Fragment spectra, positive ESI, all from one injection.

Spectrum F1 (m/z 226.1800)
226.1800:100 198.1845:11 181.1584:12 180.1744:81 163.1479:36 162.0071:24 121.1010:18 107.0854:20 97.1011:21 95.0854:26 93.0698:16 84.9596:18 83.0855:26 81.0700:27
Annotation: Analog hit: Brassylic acid | O=C(O)CCCCCCCCCCCC(=O)O | [M+H-H2O]+ | delta -0.9840 | +HN -O. That gives C13H24NO2+. The formula is firmer than the structure. Retention 3.7 min.
Annotated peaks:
  81.0700 C6H9+ (loss of C7H15NO2)
  83.0855 C6H11+ (loss of C7H13NO2)
  93.0698 C7H9+ (loss of C6H15NO2)
  95.0854 C7H11+ (loss of C6H13NO2)
  97.1011 C7H13+ (loss of C6H11NO2)
  107.0854 C8H11+ (loss of C5H13NO2)
  121.1010 C9H13+ (loss of C4H11NO2)
  163.1479 C12H19+ (loss of CH5NO2)
  180.1744 C12H22N+ (loss of CH2O2)
  181.1584 C12H21O+ (loss of CH3NO)
  226.1800 C13H24NO2+ (precursor)

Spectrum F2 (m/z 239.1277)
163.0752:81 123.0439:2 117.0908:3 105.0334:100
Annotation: C13H19O4+; most likely C13H18O4 as [M+H]+. No structure assigned. Confidence 0.97. Retention 3.7 min.
Annotated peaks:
  105.0334 C7H5O+ (loss of C6H14O3)
  163.0752 C10H11O2+ (loss of C3H8O2)

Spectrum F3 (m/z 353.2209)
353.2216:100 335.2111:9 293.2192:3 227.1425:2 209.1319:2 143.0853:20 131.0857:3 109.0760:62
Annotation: Composition C22H29N2O2+; not identified further. Confidence 1.00. Retention 3.8 min.
Annotated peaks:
  109.0760 C6H9N2+
  131.0857 C10H11+
  143.0853 C11H11+
  335.2111 C22H27N2O+ (loss of H2O)
  353.2216 C22H29N2O2+ (precursor)

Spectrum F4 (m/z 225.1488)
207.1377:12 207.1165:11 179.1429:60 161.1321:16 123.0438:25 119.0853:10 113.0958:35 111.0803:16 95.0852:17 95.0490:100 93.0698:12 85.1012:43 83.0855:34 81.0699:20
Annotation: C13H21O3+; most likely C13H20O3 as [M+H]+. No structure assigned. Confidence 0.84. Retention 3.9 min.
Annotated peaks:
  81.0699 C6H9+ (loss of C7H12O3)
  83.0855 C6H11+ (loss of C7H10O3)
  85.1012 C6H13+ (loss of C7H8O3)
  93.0698 C7H9+ (loss of C6H12O3)
  95.0490 C6H7O+ (loss of C7H14O2)
  95.0852 C7H11+ (loss of C6H10O3)
  111.0803 C7H11O+ (loss of C6H10O2)
  113.0958 C7H13O+ (loss of C6H8O2)
  119.0853 C9H11+ (loss of C4H10O3)
  123.0438 C7H7O2+ (loss of C6H14O)
  161.1321 C12H17+ (loss of CH2O2 + H2O)
  179.1429 C12H19O+ (loss of CH2O2)
  207.1377 C13H19O2+ (loss of H2O)

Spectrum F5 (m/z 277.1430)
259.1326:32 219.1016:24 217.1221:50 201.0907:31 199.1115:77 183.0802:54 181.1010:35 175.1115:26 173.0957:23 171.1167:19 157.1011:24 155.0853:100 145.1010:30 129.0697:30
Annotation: Composition C16H21O4+; not identified further. Confidence 0.99. Retention 3.9 min.
Annotated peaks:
  129.0697 C10H9+ (loss of C6H12O4)
  145.1010 C11H13+ (loss of C5H8O4)
  155.0853 C12H11+ (loss of C4H10O4)
  157.1011 C12H13+ (loss of C4H8O4)
  171.1167 C13H15+ (loss of C3H6O4)
  173.0957 C12H13O+ (loss of C4H8O3)
  175.1115 C12H15O+ (loss of C4H6O3)
  181.1010 C14H13+ (loss of C2H8O4)
  183.0802 C13H11O+ (loss of C3H10O3)
  199.1115 C14H15O+ (loss of C2H6O3)
  201.0907 C13H13O2+ (loss of C3H8O2)
  217.1221 C14H17O2+ (loss of C2H4O2)
  219.1016 C13H15O3+ (loss of C3H6O)
  259.1326 C16H19O3+ (loss of H2O)

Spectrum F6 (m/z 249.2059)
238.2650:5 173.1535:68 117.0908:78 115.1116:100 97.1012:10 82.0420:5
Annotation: C13H29O4+; most likely C13H28O4 as [M+H]+. No structure assigned. Confidence 0.99. Retention 3.9 min.
Structure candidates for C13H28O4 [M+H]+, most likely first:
  Tri(propylene glycol) butyl ether, CCCCOCC(C)OCC(C)OCC(C)O (30%)
  2-[2-(2-butoxypropoxy)propoxy]propan-1-ol, CCCCOC(C)COC(C)COC(C)CO (8%)
  1-[1-(2-butoxypropoxy)propan-2-yloxy]propan-2-ol, CCCCOC(C)COCC(C)OCC(C)O (4%)
  not listed (58%)
Annotated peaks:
  97.1012 C7H13+ (loss of C6H16O4)
  115.1116 C7H15O+ (loss of C6H14O3)
  117.0908 C6H13O2+ (loss of C7H16O2)
  173.1535 C10H21O2+ (loss of C3H8O2)

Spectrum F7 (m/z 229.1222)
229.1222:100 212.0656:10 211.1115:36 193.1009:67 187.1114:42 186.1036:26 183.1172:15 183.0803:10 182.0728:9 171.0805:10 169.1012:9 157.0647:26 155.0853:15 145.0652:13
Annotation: C15H17O2+; most likely C15H16O2 as [M+H]+. No structure assigned. Confidence 0.87. Retention 3.9 min.
Annotated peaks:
  145.0652 C10H9O+ (loss of C5H8O)
  155.0853 C12H11+ (loss of C3H6O2)
  157.0647 C11H9O+ (loss of C4H8O)
  169.1012 C13H13+ (loss of C2H4O2)
  171.0805 C12H11O+ (loss of C3H6O)
  182.0728 C13H10O+•
  183.0803 C13H11O+ (loss of C2H6O)
  183.1172 C14H15+ (loss of CH2O2)
  186.1036 C13H14O+•
  187.1114 C13H15O+ (loss of C2H2O)
  193.1009 C15H13+ (loss of 2 H2O)
  211.1115 C15H15O+ (loss of H2O)
  229.1222 C15H17O2+ (precursor)

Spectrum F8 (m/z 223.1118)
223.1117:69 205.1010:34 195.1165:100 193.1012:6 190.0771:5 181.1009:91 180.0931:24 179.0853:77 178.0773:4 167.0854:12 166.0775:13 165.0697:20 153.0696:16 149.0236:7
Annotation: Composition C16H15O+; not identified further. Confidence 1.00. Retention 4.0 min.
Annotated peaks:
  153.0696 C12H9+ (loss of C4H6O)
  165.0697 C13H9+ (loss of C3H6O)
  166.0775 C13H10+•
  167.0854 C13H11+ (loss of C3H4O)
  179.0853 C14H11+ (loss of C2H4O)
  180.0931 C14H12+•
  181.1009 C14H13+ (loss of C2H2O)
  193.1012 C15H13+ (loss of CH2O)
  195.1165 C15H15+ (loss of CO)
  205.1010 C16H13+ (loss of H2O)
  223.1117 C16H15O+ (precursor)

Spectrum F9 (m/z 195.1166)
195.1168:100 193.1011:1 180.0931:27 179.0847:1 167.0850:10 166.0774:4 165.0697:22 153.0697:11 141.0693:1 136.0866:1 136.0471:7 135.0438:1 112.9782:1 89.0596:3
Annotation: Composition C15H15+; not identified further. Confidence 1.00. Retention 4.0 min.
Annotated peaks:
  141.0693 C11H9+ (loss of C4H6)
  153.0697 C12H9+ (loss of C3H6)
  165.0697 C13H9+ (loss of C2H6)
  166.0774 C13H10+•
  167.0850 C13H11+ (loss of C2H4)
  180.0931 C14H12+•
  195.1168 C15H15+ (precursor)

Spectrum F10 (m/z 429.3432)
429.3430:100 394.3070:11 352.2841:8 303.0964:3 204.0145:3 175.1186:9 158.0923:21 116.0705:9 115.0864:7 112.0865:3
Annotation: C22H45N4O4+; most likely C22H44N4O4 as [M+H]+. No structure assigned. Class: Carboxylic acids and derivatives. Confidence 0.95. Retention 4.0 min.
Structure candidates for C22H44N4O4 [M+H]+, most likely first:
  3-hydroxyhexadecanoyl arginine, CCCCCCCCCCCCCC(O)CC(=O)NC(CCCNC(=N)N)C(=O)O (in silico) (12%)
  not listed (88%)
Annotated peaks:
  112.0865 C5H10N3+
  115.0864 C5H11N2O+
  116.0705 C5H10NO2+
  158.0923 C6H12N3O2+
  175.1186 C6H15N4O2+
  352.2841 C21H38NO3+ (loss of CH7N3O)
  394.3070 C22H40N3O3+ (loss of H2O + NH3)
  429.3430 C22H45N4O4+ (precursor)

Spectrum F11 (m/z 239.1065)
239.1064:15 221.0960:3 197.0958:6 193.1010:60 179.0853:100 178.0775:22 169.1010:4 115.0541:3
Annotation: Composition C16H15O2+; not identified further. Confidence 0.99. Retention 4.0 min.
Annotated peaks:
  169.1010 C13H13+ (loss of C3H2O2)
  178.0775 C14H10+•
  179.0853 C14H11+ (loss of C2H4O2)
  193.1010 C15H13+ (loss of CH2O2)
  197.0958 C14H13O+ (loss of C2H2O)
  239.1064 C16H15O2+ (precursor)

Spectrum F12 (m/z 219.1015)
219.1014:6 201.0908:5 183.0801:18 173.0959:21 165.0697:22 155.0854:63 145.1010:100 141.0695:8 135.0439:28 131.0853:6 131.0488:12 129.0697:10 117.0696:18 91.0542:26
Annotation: Composition C13H15O3+; not identified further. Confidence 1.00. Retention 4.0 min.
Annotated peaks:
  91.0542 C7H7+ (loss of C6H8O3)
  117.0696 C9H9+ (loss of C4H6O3)
  129.0697 C10H9+ (loss of C3H6O3)
  131.0488 C9H7O+ (loss of C4H8O2)
  131.0853 C10H11+ (loss of C3H4O3)
  135.0439 C8H7O2+ (loss of C5H8O)
  141.0695 C11H9+ (loss of C2H6O3)
  145.1010 C11H13+ (loss of C2H2O3)
  155.0854 C12H11+ (loss of CH2O2 + H2O)
  165.0697 C13H9+ (loss of 3 H2O)
  173.0959 C12H13O+ (loss of CH2O2)
  183.0801 C13H11O+ (loss of 2 H2O)
  201.0908 C13H13O2+ (loss of H2O)
  219.1014 C13H15O3+ (precursor)

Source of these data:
Source: Pseudomonas
Mass spectrometer: Q Exactive
Fraction: 10
Dataset: Fractions Pseudomonas
Repository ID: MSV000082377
